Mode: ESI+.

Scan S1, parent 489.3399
    81.0704  4 "C6H9+"
    83.0860  4 "C6H11+"
    85.1017  3 "C6H13+"
    87.0446  2 "C4H7O2+"
    89.0602  10 "C4H9O2+"
    93.0703  7 "C7H9+"
    95.0859  4 "C7H11+"
    97.1016  3 "C7H13+"
    101.0601  2 "C5H9O2+"
    105.0701  2 "C8H9+"
    107.0858  4 "C8H11+"
    109.1014  3 "C8H13+"
    111.0443  2 "C6H7O2+"
    111.0805  3 "C7H11O+"
    119.0858  2 "C9H11+"
    121.0649  3 "C8H9O+"
    121.1012  3 "C9H13+"
    125.0961  4
    133.0859  6 "C6H13O3+"
    135.1169  2 "C10H15+"
    177.1143  2
    185.0807  2 "C9H13O4+"
    203.0913  2 "C9H15O5+"
    327.2530  2
    393.3193  2
    447.3466  2
    455.2995  2
    489.3394  100 "precursor"
Ion C24H50NaO8+, likely [M+Na]+ of C24H50O8; structure open. Likely class: Organooxygen compounds. This ion alone may not settle the call. tR 5.3 min.

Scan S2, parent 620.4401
    87.0445  19 "C4H7O2+"
    89.0602  100 "C4H9O2+"
    93.0703  5 "C7H9+"
    95.0858  4 "C7H11+"
    107.0858  5 "C8H11+"
    121.0649  23 "C8H9O+"
    125.0961  6
    131.0703  8 "C6H11O3+"
    133.0859  73 "C6H13O3+"
    134.0892  5
    135.0802  5 "C9H11O+"
    147.0802  12 "C10H11O+"
    149.0961  5 "C10H13O+"
    165.0909  16 "C10H13O2+"
    175.0963  5 "C8H15O4+"
    177.1121  23 "C8H17O4+"
    209.1168  7 "C12H17O3+"
    227.1270  6 "C12H19O4+"
    233.1897  26 "C16H25O+"
    234.1931  5
    277.2158  36 "C18H29O2+"
    278.2192  7
    321.2413  7 "C20H33O3+"
    447.3462  6
    491.2845  7 "C24H43O10+"
    603.4098  17 "C32H59O10+ (loss of NH3)"
    604.4142  7
    620.4438  8 "precursor"
Ion C32H62NO10+, likely [M+NH4]+ of C32H58O10; structure open. tR 5.3 min.
Chance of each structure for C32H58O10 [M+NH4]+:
- 0.48 Igepal CA, CC(C)(C)CC(C)(C)c1ccc(OCCOCCOCCOCCOCCOCCOCCOCCOCCO)cc1
- 0.10 CCCCCCCCc1ccc(OCCOCCOCCOCCOCCOCCOCCOCCOCCO)cc1
- 0.42 other

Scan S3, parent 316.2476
    81.0704  8 "C6H9+"
    83.0861  4 "C6H11+"
    85.1016  3 "C6H13+"
    88.0398  10 "C3H6NO2+"
    88.0762  9 "C4H10NO+"
    95.0859  12 "C7H11+"
    97.1017  4 "C7H13+"
    105.0338  4 "C7H5O+"
    106.0502  100 "C3H8NO3+"
    106.0865  19 "C4H12NO2+"
    107.0536  4
    109.1014  7 "C8H13+"
    116.0708  16 "C5H10NO2+"
    149.0597  18 "C9H9O2+"
    150.0630  14
    217.1949  6 "C16H25+ (loss of CH9NO4)"
    235.2054  4 "C16H27O+ (loss of CH7NO3)"
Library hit: CCCCCCCCCCCCCC(=O)NC(CO)C(=O)O; C17H33NO4; [M+H]+. Chain, branch and double-bond positions are not determined. tR 5.2 min.

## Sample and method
Listed for the study as a whole: Homo sapiens, environmental samples
Acquired on: Orbitrap (Q-Exactive)
Preparation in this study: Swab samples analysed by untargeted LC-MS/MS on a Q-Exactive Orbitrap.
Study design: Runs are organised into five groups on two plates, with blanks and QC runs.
Material: swab
